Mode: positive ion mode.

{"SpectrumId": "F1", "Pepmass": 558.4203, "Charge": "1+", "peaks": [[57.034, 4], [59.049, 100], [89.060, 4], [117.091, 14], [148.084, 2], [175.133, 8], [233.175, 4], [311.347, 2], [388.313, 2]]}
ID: Assigned ions: 117.091 C6H13O2+, 59.049 C3H7O+. PPG (9), CC(O)COC(C)COC(C)COC(C)COC(C)COC(C)COC(C)COC(C)COC(C)CO; C27H56O10, [M+NH4]+. No standard was run. Class: Organooxygen compounds. Retention 646 s. Collision energy 40.
Possible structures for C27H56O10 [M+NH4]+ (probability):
- PPG (9), CC(O)COC(C)COC(C)COC(C)COC(C)COC(C)COC(C)COC(C)COC(C)CO (0.97)
- not listed (0.03)

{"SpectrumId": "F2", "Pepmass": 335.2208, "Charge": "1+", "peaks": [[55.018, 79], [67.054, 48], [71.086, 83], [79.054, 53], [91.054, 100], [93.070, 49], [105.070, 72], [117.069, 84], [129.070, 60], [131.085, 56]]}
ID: Fragments: 129.070 C10H9+, 117.069 C9H9+, 105.070 C8H9+, 91.054 C7H7+, 71.086 C5H11+, 55.018 C3H3O+. Ion formula C20H31O4+; adduct and structure open. Retention 646 s. Collision energy 40.

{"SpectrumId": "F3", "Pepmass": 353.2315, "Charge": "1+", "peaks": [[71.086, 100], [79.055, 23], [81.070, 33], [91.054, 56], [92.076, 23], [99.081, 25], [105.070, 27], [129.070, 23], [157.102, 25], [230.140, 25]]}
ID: Fragments: 91.054 C7H7+, 81.070 C6H9+, 71.086 C5H11+. Ion formula C20H33O5+; adduct and structure open. Retention 647 s. Collision energy 40.
Possible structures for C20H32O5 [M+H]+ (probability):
- 13,14-dihydro-15-keto Prostaglandin E2, CCCCCC(=O)CCC1C(O)CC(=O)C1CC=CCCCC(=O)O (0.30)
- not listed (0.70)

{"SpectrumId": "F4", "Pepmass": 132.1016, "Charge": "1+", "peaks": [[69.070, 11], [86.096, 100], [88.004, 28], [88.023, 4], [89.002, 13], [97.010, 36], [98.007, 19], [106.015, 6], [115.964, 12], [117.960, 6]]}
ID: Main product ions: 86.096 C5H12N+, 69.070 C5H9+. C6H14NO2+; most likely C6H13NO2 as [M+H]+. No structure assigned. Class: Carboxylic acids and derivatives. Retention 653 s. Collision energy 40.
Possible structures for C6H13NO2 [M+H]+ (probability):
- Leucine, CC(C)CC(N)C(=O)O (0.10)
- Isoleucine, CCC(C)C(N)C(=O)O (0.06)
- Norleucine, CCCCC(N)C(=O)O (0.04)
- not listed (0.80)

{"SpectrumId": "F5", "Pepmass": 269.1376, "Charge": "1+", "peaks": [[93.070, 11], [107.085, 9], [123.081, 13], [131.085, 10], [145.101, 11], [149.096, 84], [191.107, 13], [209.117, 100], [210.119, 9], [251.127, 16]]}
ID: Peaks explained: 209.117 C12H17O3+, 191.107 C12H15O2+, 149.096 C10H13O+. Ion formula C14H21O5+; adduct and structure open. Retention 657 s. Collision energy 40.

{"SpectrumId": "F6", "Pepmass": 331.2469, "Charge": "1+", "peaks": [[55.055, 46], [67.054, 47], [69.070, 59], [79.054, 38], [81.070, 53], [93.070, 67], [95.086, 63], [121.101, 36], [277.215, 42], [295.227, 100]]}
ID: Main product ions: 295.227 C18H31O3+, 95.086 C7H11+, 93.070 C7H9+. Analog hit: FA 18:1;O2 | [M+H]+ | delta +15.9949 | +O. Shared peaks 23, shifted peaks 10. Ion C18H35O5+, neutral C18H34O5. The scaffold is a hypothesis. Retention 658 s. Collision energy 40.

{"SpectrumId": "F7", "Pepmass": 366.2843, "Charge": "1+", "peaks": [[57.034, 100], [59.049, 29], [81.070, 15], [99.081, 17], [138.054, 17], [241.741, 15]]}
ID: Peaks explained: 99.081 C6H11O+, 59.049 C3H7O+, 57.034 C3H5O+. C18H40NO6+; most likely C18H36O6 as [M+NH4]+. No structure assigned. Retention 661 s. Collision energy 40.
Possible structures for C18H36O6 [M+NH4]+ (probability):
- C=CCOCC(C)OCC(C)OCC(C)OCC(C)OCC(C)O (0.36)
- C=CCOC(C)COC(C)COC(C)COC(C)COC(C)CO (0.12)
- CC1COC(C)COC(C)COC(C)COC(C)COC(C)CO1 (0.06)
- not listed (0.46)

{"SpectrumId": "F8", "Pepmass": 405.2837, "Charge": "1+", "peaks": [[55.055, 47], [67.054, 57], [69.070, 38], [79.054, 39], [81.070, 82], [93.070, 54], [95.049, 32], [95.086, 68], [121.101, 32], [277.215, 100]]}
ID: Fragments: 277.215 C18H29O2+, 81.070 C6H9+. C21H41O7+; most likely C21H40O7 as [M+H]+. No structure assigned. Retention 664 s. Collision energy 40.

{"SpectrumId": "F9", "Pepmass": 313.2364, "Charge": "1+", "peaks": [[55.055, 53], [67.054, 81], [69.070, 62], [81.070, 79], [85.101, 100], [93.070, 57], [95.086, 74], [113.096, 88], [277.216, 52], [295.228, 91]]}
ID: Main product ions: 295.228 C18H31O3+, 113.096 C7H13O+, 85.101 C6H13+, 67.054 C5H7+. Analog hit: 8-hydroxy-8-(3-octyloxiran-2-yl)octanoic acid | CCCCCCCCC1OC1C(O)CCCCCCC(=O)O | [M+H-H2O]+ | delta +15.9949 | +O. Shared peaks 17, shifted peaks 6. Ion formula C18H33O4+. The scaffold is a hypothesis. Retention 665 s. Collision energy 40.

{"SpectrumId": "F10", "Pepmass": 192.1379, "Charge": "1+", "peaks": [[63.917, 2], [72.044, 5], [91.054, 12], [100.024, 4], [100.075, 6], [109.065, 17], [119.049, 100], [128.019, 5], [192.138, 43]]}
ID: Fragments: 119.049 C8H7O+, 109.065 C7H9O+, 100.075 C5H10NO+, 91.054 C7H7+, 72.044 C3H6NO+. Ion formula C12H18NO+; adduct and structure open. Class: Benzene and substituted derivatives. Retention 665 s. Collision energy 40.

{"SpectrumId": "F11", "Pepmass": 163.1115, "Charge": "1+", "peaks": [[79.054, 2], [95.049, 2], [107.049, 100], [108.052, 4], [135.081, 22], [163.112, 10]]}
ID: Fragments: 135.081 C9H11O+, 107.049 C7H7O+. Ion formula C11H15O+; adduct and structure open. Retention 668 s. Collision energy 40.

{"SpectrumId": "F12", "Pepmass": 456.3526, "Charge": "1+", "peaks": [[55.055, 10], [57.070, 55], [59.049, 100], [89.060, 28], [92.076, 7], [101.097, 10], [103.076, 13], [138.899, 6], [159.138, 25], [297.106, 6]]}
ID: C22H50NO8+; most likely C22H46O8 as [M+NH4]+. No structure assigned. Class: Organooxygen compounds. Retention 672 s. Collision energy 40.

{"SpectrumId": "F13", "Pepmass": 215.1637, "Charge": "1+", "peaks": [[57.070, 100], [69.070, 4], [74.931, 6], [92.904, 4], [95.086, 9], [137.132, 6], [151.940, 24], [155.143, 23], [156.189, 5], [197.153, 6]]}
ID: Peaks explained: 155.143 C10H19O+, 57.070 C4H9+. C12H23O3+; most likely C12H22O3 as [M+H]+. No structure assigned. Retention 676 s. Collision energy 40.

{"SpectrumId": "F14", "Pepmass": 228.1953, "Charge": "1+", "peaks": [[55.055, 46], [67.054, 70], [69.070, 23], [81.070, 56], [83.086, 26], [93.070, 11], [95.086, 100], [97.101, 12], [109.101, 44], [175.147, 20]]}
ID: Main product ions: 95.086 C7H11+, 81.070 C6H9+, 67.054 C5H7+. Ion formula C13H26NO2+; adduct and structure open. Retention 676 s. Collision energy 40.

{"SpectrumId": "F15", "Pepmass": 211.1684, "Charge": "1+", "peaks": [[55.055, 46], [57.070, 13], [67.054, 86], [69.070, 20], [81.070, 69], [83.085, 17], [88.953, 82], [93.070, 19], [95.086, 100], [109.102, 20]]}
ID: Fragment formulas: 95.086 C7H11+, 81.070 C6H9+, 67.054 C5H7+, 55.055 C4H7+. Ion formula C13H23O2+; adduct and structure open. Retention 678 s. Collision energy 40.

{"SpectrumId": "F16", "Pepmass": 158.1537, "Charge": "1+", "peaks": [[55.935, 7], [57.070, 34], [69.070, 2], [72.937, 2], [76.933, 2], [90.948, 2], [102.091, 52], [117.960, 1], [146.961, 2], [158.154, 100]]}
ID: Peaks explained: 102.091 C5H12NO+, 57.070 C4H9+. C9H20NO+; most likely C9H19NO as [M+H]+. No structure assigned. Retention 680 s. Collision energy 40.

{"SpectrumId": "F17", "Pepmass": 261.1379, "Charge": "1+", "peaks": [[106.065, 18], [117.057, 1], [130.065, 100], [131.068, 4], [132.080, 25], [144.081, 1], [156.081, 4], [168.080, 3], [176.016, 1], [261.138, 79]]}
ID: Main product ions: 132.080 C9H10N+, 130.065 C9H8N+. C18H17N2+; most likely C18H16N2 as [M+H]+. No structure assigned. Retention 686 s. Collision energy 40.
Possible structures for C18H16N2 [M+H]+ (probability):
- C1=Nc2ccccc2C2C3CC(Nc4ccccc43)C12 (0.14)
- 2-(1,2-dihydroquinolin-2-yl)-1,2-dihydroquinoline, C1=CC(C2C=Cc3ccccc3N2)Nc2ccccc21 (0.05)
- not listed (0.81)

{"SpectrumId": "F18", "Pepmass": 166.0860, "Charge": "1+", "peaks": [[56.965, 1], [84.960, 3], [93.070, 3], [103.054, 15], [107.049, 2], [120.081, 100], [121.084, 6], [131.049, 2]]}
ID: The precursor loses CH2O2 (formic acid (or H2O + CO)) to 120.081. Characteristic ions: 120.081 phenylalanine immonium. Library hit: Phenylalanine; C9H11NO2; [M+H]+; NC(Cc1ccccc1)C(=O)O. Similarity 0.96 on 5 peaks. Retention 686 s. Collision energy 40.

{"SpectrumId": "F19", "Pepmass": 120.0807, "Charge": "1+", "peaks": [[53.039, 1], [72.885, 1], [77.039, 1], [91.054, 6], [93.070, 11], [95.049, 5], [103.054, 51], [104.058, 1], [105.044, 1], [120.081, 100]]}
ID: Ion formula C8H10N+; adduct and structure open. May be an in-source fragment. May be an in-source fragment of F18. Retention 686 s. Collision energy 40.

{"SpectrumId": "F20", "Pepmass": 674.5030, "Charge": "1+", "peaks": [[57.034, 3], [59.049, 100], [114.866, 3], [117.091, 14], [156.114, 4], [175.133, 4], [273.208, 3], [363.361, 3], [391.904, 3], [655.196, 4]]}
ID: Fragments: 117.091 C6H13O2+, 59.049 C3H7O+. PPG (11), CC(O)COC(C)COC(C)COC(C)COC(C)COC(C)COC(C)COC(C)COC(C)COC(C)COC(C)CO; C33H68O12, [M+NH4]+. No standard was run. Class: Organooxygen compounds. Retention 688 s. Collision energy 40.
Possible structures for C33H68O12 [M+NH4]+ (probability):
- PPG (11), CC(O)COC(C)COC(C)COC(C)COC(C)COC(C)COC(C)COC(C)COC(C)COC(C)COC(C)CO (0.92)
- not listed (0.08)

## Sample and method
Source: Canis lupus familiaris
Acquired on: Thermo Q Exactive Orbitrap
This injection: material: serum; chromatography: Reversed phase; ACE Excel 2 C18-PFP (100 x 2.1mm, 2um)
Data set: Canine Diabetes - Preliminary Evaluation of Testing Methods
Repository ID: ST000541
